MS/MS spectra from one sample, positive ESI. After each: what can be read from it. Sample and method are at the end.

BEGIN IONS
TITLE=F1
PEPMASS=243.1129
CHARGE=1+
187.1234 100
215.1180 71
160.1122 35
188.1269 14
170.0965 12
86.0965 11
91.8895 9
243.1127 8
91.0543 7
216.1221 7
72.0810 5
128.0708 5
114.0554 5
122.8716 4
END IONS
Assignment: Composition C14H15N2O2+; not identified further. Eluted at 2.6 min.
Assigned peaks: 243.1127 C14H15N2O2+ precursor; 215.1180 C13H15N2O+; 187.1234 C12H15N2+; 170.0965 C12H12N+; 160.1122 C11H14N+; 128.0708 C6H10NO2+; 114.0554 C5H8NO2+; 91.0543 C7H7+; 72.0810 C4H10N+

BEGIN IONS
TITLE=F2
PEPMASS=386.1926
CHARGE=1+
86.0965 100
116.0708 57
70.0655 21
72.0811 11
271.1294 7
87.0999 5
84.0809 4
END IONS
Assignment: Ion C17H28N3O7+, likely [M+H]+ of C17H27N3O7; structure open. Likely class: Carboxylic acids and derivatives. Eluted at 2.6 min.
Assigned peaks: 271.1294 C12H19N2O5+; 116.0708 C5H10NO2+; 86.0965 C5H12N+; 84.0809 C5H10N+; 72.0811 C4H10N+; 70.0655 C4H8N+

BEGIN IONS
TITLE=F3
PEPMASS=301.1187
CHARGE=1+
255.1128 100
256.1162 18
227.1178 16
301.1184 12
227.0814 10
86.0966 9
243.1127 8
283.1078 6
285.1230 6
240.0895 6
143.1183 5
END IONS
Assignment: Composition C16H17N2O4+; not identified further. Eluted at 2.6 min.
Assigned peaks: 301.1184 C16H17N2O4+ precursor; 283.1078 C16H15N2O3+; 255.1128 C15H15N2O2+; 243.1127 C14H15N2O2+; 227.1178 C14H15N2O+; 227.0814 C13H11N2O2+

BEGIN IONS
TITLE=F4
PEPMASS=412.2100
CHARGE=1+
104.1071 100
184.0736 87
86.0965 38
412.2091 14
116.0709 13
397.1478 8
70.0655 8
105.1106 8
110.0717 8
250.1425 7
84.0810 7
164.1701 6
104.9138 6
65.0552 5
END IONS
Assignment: Ion C17H35NO8P+, likely [M+H]+ of C17H34NO8P; structure open. Eluted at 2.6 min.
Assigned peaks: 412.2091 C17H35NO8P+ precursor; 184.0736 C5H15NO4P+; 116.0709 C5H10NO2+; 104.1071 C5H14NO+; 86.0965 C5H12N+; 84.0810 C5H10N+; 70.0655 C4H8N+

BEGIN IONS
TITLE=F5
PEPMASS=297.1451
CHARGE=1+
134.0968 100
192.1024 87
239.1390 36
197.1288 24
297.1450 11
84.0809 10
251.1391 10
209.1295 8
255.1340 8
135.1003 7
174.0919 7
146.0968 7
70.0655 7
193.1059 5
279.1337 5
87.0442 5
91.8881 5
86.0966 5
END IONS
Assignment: Ion C14H21N2O5+, likely [M+H]+ of C14H20N2O5; structure open. Eluted at 2.6 min.
Assigned peaks: 297.1450 C14H21N2O5+ precursor; 279.1337 C14H19N2O4+; 255.1340 C12H19N2O4+; 251.1391 C13H19N2O3+; 239.1390 C12H19N2O3+; 209.1295 C11H17N2O2+; 197.1288 C10H17N2O2+; 192.1024 C11H14NO2+; 174.0919 C11H12NO+; 146.0968 C10H12N+; 134.0968 C9H12N+; 87.0442 C4H7O2+; 86.0966 C5H12N+; 84.0809 C5H10N+; 70.0655 C4H8N+
Possible structures for C14H20N2O5 [M+H]+ (probability): 0.11 CC(=O)NC(CCCCn1cccc1C(=O)CO)C(=O)O (in silico); 0.03 CC(=O)NC(CCCCn1c(C=O)ccc1CO)C(=O)O (in silico); 0.86 other

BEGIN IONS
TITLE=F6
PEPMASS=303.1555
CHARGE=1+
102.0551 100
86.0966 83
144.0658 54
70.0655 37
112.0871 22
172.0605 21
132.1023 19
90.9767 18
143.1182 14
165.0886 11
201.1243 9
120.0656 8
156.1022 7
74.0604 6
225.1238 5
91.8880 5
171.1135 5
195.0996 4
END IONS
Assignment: Ion C13H23N2O6+, likely [M+H]+ of C13H22N2O6; structure open. Likely class: Carboxylic acids and derivatives. Eluted at 2.7 min.
Assigned peaks: 225.1238 C11H17N2O3+; 201.1243 C9H17N2O3+; 172.0605 C7H10NO4+; 171.1135 C8H15N2O2+; 156.1022 C8H14NO2+; 144.0658 C6H10NO3+; 143.1182 C7H15N2O+; 132.1023 C6H14NO2+; 120.0656 C4H10NO3+; 102.0551 C4H8NO2+; 86.0966 C5H12N+; 74.0604 C3H8NO+; 70.0655 C4H8N+

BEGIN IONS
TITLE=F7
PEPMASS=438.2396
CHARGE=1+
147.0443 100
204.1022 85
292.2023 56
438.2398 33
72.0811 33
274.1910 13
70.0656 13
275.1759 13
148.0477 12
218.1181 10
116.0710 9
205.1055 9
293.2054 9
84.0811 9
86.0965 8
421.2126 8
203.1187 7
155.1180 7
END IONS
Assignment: Level 3: C25H31N3O4 | [M+H]+ | Dicoumaroyl Spermidine or isomer | c1cc(O)ccc1C=CC(=O)NCCCCNCCCNC(=O)C=Cc1ccc(O)cc1. Eluted at 2.9 min.
Assigned peaks: 438.2398 C25H32N3O4+ precursor; 421.2126 C25H29N2O4+; 292.2023 C16H26N3O2+; 275.1759 C16H23N2O2+; 274.1910 C16H24N3O+; 204.1022 C12H14NO2+; 203.1187 C12H15N2O+; 147.0443 C9H7O2+; 72.0811 C4H10N+

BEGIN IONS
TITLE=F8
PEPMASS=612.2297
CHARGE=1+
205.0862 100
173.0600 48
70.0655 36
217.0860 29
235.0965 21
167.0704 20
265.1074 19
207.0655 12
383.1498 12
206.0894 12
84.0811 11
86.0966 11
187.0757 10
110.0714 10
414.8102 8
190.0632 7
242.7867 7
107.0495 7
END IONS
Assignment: Composition C28H38NO14+; not identified further. Eluted at 3.0 min.
Assigned peaks: 383.1498 C22H23O6+; 265.1074 C14H17O5+; 235.0965 C13H15O4+; 217.0860 C13H13O3+; 207.0655 C11H11O4+; 205.0862 C12H13O3+; 187.0757 C12H11O2+; 173.0600 C11H9O2+; 167.0704 C9H11O3+; 107.0495 C7H7O+

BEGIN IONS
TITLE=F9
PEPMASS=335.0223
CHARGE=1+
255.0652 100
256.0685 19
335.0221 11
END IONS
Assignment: Ion C15H11O7S+, likely [M+H]+ of C15H10O7S; structure open. Eluted at 3.0 min.
Assigned peaks: 335.0221 C15H11O7S+ precursor; 255.0652 C15H11O4+
Possible structures for C15H10O7S [M+H]+ (probability): 0.19 Daidzein 4'-sulfate, O=c1c(-c2ccc(OS(=O)(=O)O)cc2)coc2cc(O)ccc12; 0.06 [3-(4-hydroxyphenyl)-4-oxochromen-7-yl] hydrogen sulfate, O=c1c(-c2ccc(O)cc2)coc2cc(OS(=O)(=O)O)ccc12; 0.75 other

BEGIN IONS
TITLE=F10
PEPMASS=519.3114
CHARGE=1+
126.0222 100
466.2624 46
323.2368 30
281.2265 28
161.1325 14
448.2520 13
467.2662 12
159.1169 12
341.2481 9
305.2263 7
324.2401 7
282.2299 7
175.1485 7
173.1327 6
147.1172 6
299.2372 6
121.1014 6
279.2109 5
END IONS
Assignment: Ion C25H47N2O7S+, likely [M+NH4]+ of C25H43NO7S; structure open. Likely class: Steroids and steroid derivatives. Eluted at 3.0 min.
Assigned peaks: 466.2624 C25H40NO5S+; 448.2520 C25H38NO4S+; 341.2481 C23H33O2+; 281.2265 C21H29+; 175.1485 C13H19+; 173.1327 C13H17+; 161.1325 C12H17+; 159.1169 C12H15+; 147.1172 C11H15+; 126.0222 C2H8NO3S+; 121.1014 C9H13+
Possible structures for C25H43NO7S [M+NH4]+ (probability): 0.10 CC(CC(=O)NCCS(=O)(=O)O)C1CCC2C3C(O)C(O)C4CC(O)CCC4(C)C3CCC12C (in silico); 0.08 CC(CC(=O)NCCS(=O)(=O)O)C1CCC2C3C(O)CC4CC(O)CCC4(C)C3CC(O)C12C; 0.82 other

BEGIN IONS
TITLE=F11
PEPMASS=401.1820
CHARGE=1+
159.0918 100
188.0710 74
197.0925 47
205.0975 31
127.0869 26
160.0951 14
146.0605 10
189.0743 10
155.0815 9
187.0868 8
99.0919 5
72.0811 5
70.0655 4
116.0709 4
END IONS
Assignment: Ion C20H25N4O5+, likely [M+H]+ of C20H24N4O5; structure open. Eluted at 3.0 min.
Assigned peaks: 205.0975 C11H13N2O2+; 197.0925 C9H13N2O3+; 188.0710 C11H10NO2+; 187.0868 C11H11N2O+; 159.0918 C10H11N2+; 155.0815 C7H11N2O2+; 146.0605 C9H8NO+; 127.0869 C6H11N2O+; 116.0709 C5H10NO2+; 99.0919 C5H11N2+; 72.0811 C4H10N+; 70.0655 C4H8N+
Possible structures for C20H24N4O5 [M+H]+ (probability): 0.06 CC(C)C1N=C(O)C(CC(=O)NC(Cc2c[nH]c3ccccc23)C(=O)O)N=C1O (in silico); 0.04 CC=C(NC(=O)C(C)NC(C)=O)C(=O)NC(Cc1c[nH]c2ccccc12)C(=O)O (in silico); 0.90 other

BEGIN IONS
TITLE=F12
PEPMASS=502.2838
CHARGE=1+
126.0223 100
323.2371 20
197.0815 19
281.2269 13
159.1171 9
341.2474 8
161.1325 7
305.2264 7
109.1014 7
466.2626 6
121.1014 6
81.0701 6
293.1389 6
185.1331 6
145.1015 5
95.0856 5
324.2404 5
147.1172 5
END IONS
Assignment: Ion C25H44NO7S+, likely [M+H]+ of C25H43NO7S; structure open. Eluted at 3.1 min.
Assigned peaks: 466.2626 C25H40NO5S+; 341.2474 C23H33O2+; 323.2371 C23H31O+; 305.2264 C23H29+; 293.1389 C16H21O5+; 197.0815 C10H13O4+; 185.1331 C14H17+; 161.1325 C12H17+; 159.1171 C12H15+; 147.1172 C11H15+; 145.1015 C11H13+; 126.0223 C2H8NO3S+; 121.1014 C9H13+; 109.1014 C8H13+; 95.0856 C7H11+; 81.0701 C6H9+
Possible structures for C25H43NO7S [M+H]+ (probability): 0.15 CC(CC(=O)NCCS(=O)(=O)O)C1CCC2C3C(O)C(O)C4CC(O)CCC4(C)C3CCC12C (in silico); 0.85 other

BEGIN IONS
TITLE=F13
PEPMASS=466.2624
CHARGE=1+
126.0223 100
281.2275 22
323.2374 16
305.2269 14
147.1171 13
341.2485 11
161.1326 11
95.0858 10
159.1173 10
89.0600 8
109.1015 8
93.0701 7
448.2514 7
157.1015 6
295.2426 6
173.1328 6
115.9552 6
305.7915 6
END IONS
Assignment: Composition C25H40NO5S+; not identified further. Eluted at 3.1 min.
Assigned peaks: 448.2514 C25H38NO4S+; 341.2485 C23H33O2+; 323.2374 C23H31O+; 305.2269 C23H29+; 295.2426 C22H31+; 281.2275 C21H29+; 173.1328 C13H17+; 161.1326 C12H17+; 159.1173 C12H15+; 157.1015 C12H13+; 147.1171 C11H15+; 126.0223 C2H8NO3S+; 109.1015 C8H13+; 95.0858 C7H11+; 93.0701 C7H9+

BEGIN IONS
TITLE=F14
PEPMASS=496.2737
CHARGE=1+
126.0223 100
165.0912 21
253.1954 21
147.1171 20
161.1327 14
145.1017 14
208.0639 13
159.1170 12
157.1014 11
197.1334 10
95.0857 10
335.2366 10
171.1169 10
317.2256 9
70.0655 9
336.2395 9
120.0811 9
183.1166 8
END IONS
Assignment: Composition C26H42NO6S+; not identified further. Eluted at 3.1 min.
Assigned peaks: 336.2395 C16H34NO6+; 335.2366 C24H31O+; 317.2256 C24H29+; 253.1954 C19H25+; 208.0639 C7H14NO4S+; 197.1334 C15H17+; 183.1166 C14H15+; 171.1169 C13H15+; 165.0912 C10H13O2+; 161.1327 C12H17+; 159.1170 C12H15+; 157.1014 C12H13+; 147.1171 C11H15+; 145.1017 C11H13+; 126.0223 C2H8NO3S+; 120.0811 C8H10N+; 95.0857 C7H11+; 70.0655 C4H8N+
Possible structures (probability): 0.06 CC(C=CC(=O)NCCS(=O)(=O)O)C1CCC2C3C(O)CC4CC(=O)CCC4(C)C3CCC12C as [M+H]+ (in silico); 0.04 CC(CCC(=O)NCCS(=O)(=O)O)C1CC=C2C3=CCC4CC(O)CCC4(C)C3CC(O)C21C as [M+H]+ (in silico); 0.03 CC(C=CC(=O)NCCS(=O)(=O)O)C1CCC2C3C(O)C(O)C4CC(O)CCC4(C)C3CCC12C as [M+H-H2O]+; 0.87 other

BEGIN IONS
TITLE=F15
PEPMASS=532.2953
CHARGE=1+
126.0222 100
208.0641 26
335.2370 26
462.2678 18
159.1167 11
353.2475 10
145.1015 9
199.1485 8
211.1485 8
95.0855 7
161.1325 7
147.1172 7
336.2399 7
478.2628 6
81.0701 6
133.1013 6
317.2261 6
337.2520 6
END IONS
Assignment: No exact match. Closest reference: taurohyocholic acid, CC(CCC(=O)NCCS(=O)(=O)O)C1CCC2C3C(O)C(O)C4CC(O)CCC4(C)C3CCC12C ([M+H]+ 516.2990), shifted by +15.9949 (+O). Formula C26H45NO8S, [M+H]+. The formula is firmer than the structure. Eluted at 3.1 min.
Assigned peaks: 353.2475 C24H33O2+; 337.2520 C24H33O+; 335.2370 C24H31O+; 211.1485 C16H19+; 208.0641 C7H14NO4S+; 199.1485 C15H19+; 161.1325 C12H17+; 159.1167 C12H15+; 147.1172 C11H15+; 145.1015 C11H13+; 133.1013 C10H13+; 126.0222 C2H8NO3S+; 95.0855 C7H11+; 81.0701 C6H9+

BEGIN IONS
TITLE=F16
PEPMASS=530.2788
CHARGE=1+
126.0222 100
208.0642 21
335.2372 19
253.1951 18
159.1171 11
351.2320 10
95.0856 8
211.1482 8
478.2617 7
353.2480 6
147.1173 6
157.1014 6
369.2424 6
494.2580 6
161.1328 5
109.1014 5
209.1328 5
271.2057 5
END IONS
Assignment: Best ion formula, uncertain: C26H44NO8S+. Eluted at 3.1 min.
Assigned peaks: 494.2580 C26H40NO6S+; 369.2424 C24H33O3+; 353.2480 C24H33O2+; 351.2320 C24H31O2+; 335.2372 C24H31O+; 271.2057 C19H27O+; 253.1951 C19H25+; 211.1482 C16H19+; 209.1328 C16H17+; 208.0642 C7H14NO4S+; 161.1328 C12H17+; 159.1171 C12H15+; 157.1014 C12H13+; 147.1173 C11H15+; 126.0222 C2H8NO3S+; 109.1014 C8H13+; 95.0856 C7H11+

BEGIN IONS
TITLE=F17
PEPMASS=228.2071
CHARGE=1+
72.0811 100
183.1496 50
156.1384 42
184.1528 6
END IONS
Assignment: Composition C12H26N3O+; not identified further. Eluted at 3.2 min.
Assigned peaks: 183.1496 C10H19N2O+; 156.1384 C9H18NO+; 72.0811 C4H10N+

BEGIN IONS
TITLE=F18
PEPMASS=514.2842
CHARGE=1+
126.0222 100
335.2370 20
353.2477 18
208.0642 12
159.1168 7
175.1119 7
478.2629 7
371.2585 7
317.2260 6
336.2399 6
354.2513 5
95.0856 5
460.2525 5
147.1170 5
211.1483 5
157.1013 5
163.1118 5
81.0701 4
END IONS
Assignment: Ion C26H44NO7S+, likely [M+H]+ of C26H43NO7S; structure open. Eluted at 3.2 min.
Assigned peaks: 478.2629 C26H40NO5S+; 460.2525 C26H38NO4S+; 371.2585 C24H35O3+; 353.2477 C24H33O2+; 335.2370 C24H31O+; 317.2260 C24H29+; 211.1483 C16H19+; 208.0642 C7H14NO4S+; 175.1119 C12H15O+; 163.1118 C11H15O+; 159.1168 C12H15+; 157.1013 C12H13+; 147.1170 C11H15+; 126.0222 C2H8NO3S+; 95.0856 C7H11+; 81.0701 C6H9+
Possible structures for C26H43NO7S [M+H]+ (probability): 0.07 7-oxo-taurodeoxycholate, CC(CCC(=O)NCCS(=O)(=O)O)C1CCC2C3C(=O)CC4CC(O)CCC4(C)C3CC(O)C12C; 0.06 CC(CCC(=O)NCCS(=O)(=O)O)C1CCC2C3C(=O)C(O)C4CC(O)CCC4(C)C3CCC12C (in silico); 0.87 other

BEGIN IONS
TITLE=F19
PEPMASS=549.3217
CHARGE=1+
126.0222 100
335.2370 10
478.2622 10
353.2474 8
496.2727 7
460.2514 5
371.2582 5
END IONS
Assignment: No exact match. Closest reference: taurohyocholic acid, CC(CCC(=O)NCCS(=O)(=O)O)C1CCC2C3C(O)C(O)C4CC(O)CCC4(C)C3CCC12C ([M+NH4]+ 533.3255), shifted by +15.9949 (+O). Ion C26H49N2O8S+, neutral C26H45NO8S. Treat the relationship as a lead only. Eluted at 3.2 min.
Assigned peaks: 371.2582 C24H35O3+; 126.0222 C2H8NO3S+

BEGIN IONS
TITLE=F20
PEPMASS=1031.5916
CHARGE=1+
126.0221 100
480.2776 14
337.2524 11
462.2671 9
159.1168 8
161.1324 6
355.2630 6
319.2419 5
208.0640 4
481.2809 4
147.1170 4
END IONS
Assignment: Composition C52H91N2O14S2+; not identified further. Eluted at 3.2 min.
Assigned peaks: 462.2671 C26H40NO4S+; 355.2630 C24H35O2+; 208.0640 C7H14NO4S+; 161.1324 C12H17+; 159.1168 C12H15+; 147.1170 C11H15+; 126.0221 C2H8NO3S+
Possible structures for C26H45NO7S [2M+H]+ (probability): 0.30 taurohyocholic acid, CC(CCC(=O)NCCS(=O)(=O)O)C1CCC2C3C(O)C(O)C4CC(O)CCC4(C)C3CCC12C; 0.70 other

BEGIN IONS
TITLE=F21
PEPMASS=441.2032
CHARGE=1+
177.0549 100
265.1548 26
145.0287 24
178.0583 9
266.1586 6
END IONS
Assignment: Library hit: Diferuloyl putrescine; C24H28N2O6; [M+H]+; COc1cc(C=CC(=O)NCCCCNC(=O)C=Cc2ccc(O)c(OC)c2)ccc1O. Eluted at 3.3 min.
Assigned peaks: 265.1548 C14H21N2O3+ (piece *NCCCCNC(=O)C=Cc1ccc(O)c(OC)c1); 177.0549 C10H9O3+ feruloyl acylium; 145.0287 C9H5O2+

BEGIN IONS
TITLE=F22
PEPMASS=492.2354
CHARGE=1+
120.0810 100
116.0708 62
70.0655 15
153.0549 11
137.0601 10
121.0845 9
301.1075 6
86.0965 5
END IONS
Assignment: Ion C24H34N3O8+, likely [M+H]+ of C24H33N3O8; structure open. Eluted at 3.4 min.
Assigned peaks: 301.1075 C17H17O5+; 153.0549 C8H9O3+; 137.0601 C8H9O2+; 120.0810 C8H10N+; 116.0708 C5H10NO2+; 86.0965 C5H12N+; 70.0655 C4H8N+

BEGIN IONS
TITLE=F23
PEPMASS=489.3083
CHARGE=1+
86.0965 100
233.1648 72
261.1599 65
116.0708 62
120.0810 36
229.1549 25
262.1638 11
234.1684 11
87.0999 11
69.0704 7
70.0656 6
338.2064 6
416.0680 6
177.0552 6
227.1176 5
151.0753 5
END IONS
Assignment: Ion C26H41N4O5+, likely [M+H]+ of C26H40N4O5; structure open. Eluted at 3.5 min.
Assigned peaks: 338.2064 C17H28N3O4+; 261.1599 C15H21N2O2+; 233.1648 C14H21N2O+; 229.1549 C11H21N2O3+; 227.1176 C14H15N2O+; 177.0552 C10H9O3+; 151.0753 C9H11O2+; 120.0810 C8H10N+; 116.0708 C5H10NO2+; 86.0965 C5H12N+; 70.0656 C4H8N+; 69.0704 C5H9+
Possible structures for C26H40N4O5 [M+H]+ (probability): 0.09 CCC(C)C(N)C(=O)NC(Cc1ccccc1)C(=O)NC(C(=O)N1CCCC1C(=O)O)C(C)CC (in silico); 0.03 CCC(C)C(N)C(=O)NC(Cc1ccccc1)C(=O)NC(CC(C)C)C(=O)N1CCCC1C(=O)O (in silico); 0.03 CCC(C)C(NC(=O)C(Cc1ccccc1)NC(=O)C(N)CC(C)C)C(=O)N1CCCC1C(=O)O (in silico); 0.85 other

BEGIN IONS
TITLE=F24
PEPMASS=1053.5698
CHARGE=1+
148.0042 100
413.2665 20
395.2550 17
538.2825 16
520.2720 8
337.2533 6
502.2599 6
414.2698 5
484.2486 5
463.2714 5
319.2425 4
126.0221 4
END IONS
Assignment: Composition C52H90N2NaO14S2+; not identified further. Eluted at 3.6 min.
Assigned peaks: 126.0221 C2H8NO3S+
Possible structures for C26H45NO7S [2M+Na]+ (probability): 0.30 Taurocholic acid, CC(CCC(=O)NCCS(=O)(=O)O)C1CCC2C3C(O)CC4CC(O)CCC4(C)C3CC(O)C12C; 0.06 taurohyocholic acid, CC(CCC(=O)NCCS(=O)(=O)O)C1CCC2C3C(O)C(O)C4CC(O)CCC4(C)C3CCC12C; 0.03 CC(CCC(=O)NCCS(=O)(=O)O)C1CCC2C3(O)CCC4CC(O)CCC4(C)C3CC(O)C12C; 0.61 other

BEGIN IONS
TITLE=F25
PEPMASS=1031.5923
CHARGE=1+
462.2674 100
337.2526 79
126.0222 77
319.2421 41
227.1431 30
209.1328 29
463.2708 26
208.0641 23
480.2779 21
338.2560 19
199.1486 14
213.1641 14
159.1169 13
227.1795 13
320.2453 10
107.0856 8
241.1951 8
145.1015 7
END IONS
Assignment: Composition C52H91N2O14S2+; not identified further. Eluted at 3.6 min.
Assigned peaks: 462.2674 C26H40NO4S+; 241.1951 C18H25+; 227.1795 C17H23+; 227.1431 C16H19O+; 213.1641 C16H21+; 208.0641 C7H14NO4S+; 199.1486 C15H19+; 159.1169 C12H15+; 145.1015 C11H13+; 126.0222 C2H8NO3S+; 107.0856 C8H11+
Possible structures for C26H45NO7S [2M+H]+ (probability): 0.30 taurohyocholic acid, CC(CCC(=O)NCCS(=O)(=O)O)C1CCC2C3C(O)C(O)C4CC(O)CCC4(C)C3CCC12C; 0.70 other

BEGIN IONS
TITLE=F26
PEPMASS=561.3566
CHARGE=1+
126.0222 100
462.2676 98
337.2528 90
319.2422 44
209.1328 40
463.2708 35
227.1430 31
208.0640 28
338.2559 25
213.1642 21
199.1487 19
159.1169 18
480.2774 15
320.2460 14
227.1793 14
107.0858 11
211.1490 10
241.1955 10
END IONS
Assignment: Ion C28H53N2O7S+, likely [M+NH4]+ of C28H49NO7S; structure open. Eluted at 3.6 min.
Assigned peaks: 480.2774 C26H42NO5S+; 462.2676 C26H40NO4S+; 337.2528 C16H37N2O3S+; 319.2422 C16H35N2O2S+; 241.1955 C18H25+; 227.1793 C17H23+; 227.1430 C16H19O+; 213.1642 C16H21+; 211.1490 C16H19+; 208.0640 C7H14NO4S+; 199.1487 C15H19+; 159.1169 C12H15+; 126.0222 C2H8NO3S+; 107.0858 C8H11+

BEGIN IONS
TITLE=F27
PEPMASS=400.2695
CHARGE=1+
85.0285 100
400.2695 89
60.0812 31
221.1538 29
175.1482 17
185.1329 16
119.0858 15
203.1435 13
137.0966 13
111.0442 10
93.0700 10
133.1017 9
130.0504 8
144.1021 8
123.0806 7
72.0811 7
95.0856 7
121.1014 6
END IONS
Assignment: Fragments are those of a acylcarnitine. Mass fits CAR 14:2;O2, C21H37NO6, as [M+H]+. Eluted at 3.7 min.
Assigned peaks: 400.2695 C21H38NO6+ precursor; 221.1538 C14H21O2+; 203.1435 C14H19O+; 185.1329 C14H17+; 175.1482 C13H19+; 144.1021 C7H14NO2+; 137.0966 C9H13O+; 133.1017 C10H13+; 130.0504 C5H8NO3+; 123.0806 C8H11O+; 121.1014 C9H13+; 119.0858 C9H11+; 111.0442 C6H7O2+; 95.0856 C7H11+; 93.0700 C7H9+; 85.0285 C4H5O2+; 72.0811 C4H10N+; 60.0812 C3H10N+

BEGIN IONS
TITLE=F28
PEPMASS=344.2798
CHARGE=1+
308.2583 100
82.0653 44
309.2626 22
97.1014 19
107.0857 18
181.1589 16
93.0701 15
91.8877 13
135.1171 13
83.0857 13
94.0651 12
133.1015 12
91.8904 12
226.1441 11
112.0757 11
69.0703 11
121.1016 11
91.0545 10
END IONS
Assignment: Composition C19H38NO4+; not identified further. Eluted at 3.7 min.
Assigned peaks: 308.2583 C19H34NO2+; 181.1589 C12H21O+; 135.1171 C10H15+; 133.1015 C10H13+; 121.1016 C9H13+; 112.0757 C6H10NO+; 107.0857 C8H11+; 97.1014 C7H13+; 94.0651 C6H8N+; 93.0701 C7H9+; 91.0545 C7H7+; 83.0857 C6H11+; 82.0653 C5H8N+; 69.0703 C5H9+

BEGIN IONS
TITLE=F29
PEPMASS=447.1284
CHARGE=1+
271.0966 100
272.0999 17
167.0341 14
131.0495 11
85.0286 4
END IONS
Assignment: Ion C22H23O10+, likely [M+H]+ of C22H22O10; structure open. Eluted at 3.7 min.
Assigned peaks: 271.0966 C16H15O4+; 167.0341 C8H7O4+; 131.0495 C9H7O+; 85.0286 C4H5O2+

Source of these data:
Source: Mus musculus
MS platform: Q Exactive
Treatment: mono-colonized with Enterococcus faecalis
Material: feces
Study: Mono-Colonized GF Reporter Mice
Tags: Germ-free, Mouse
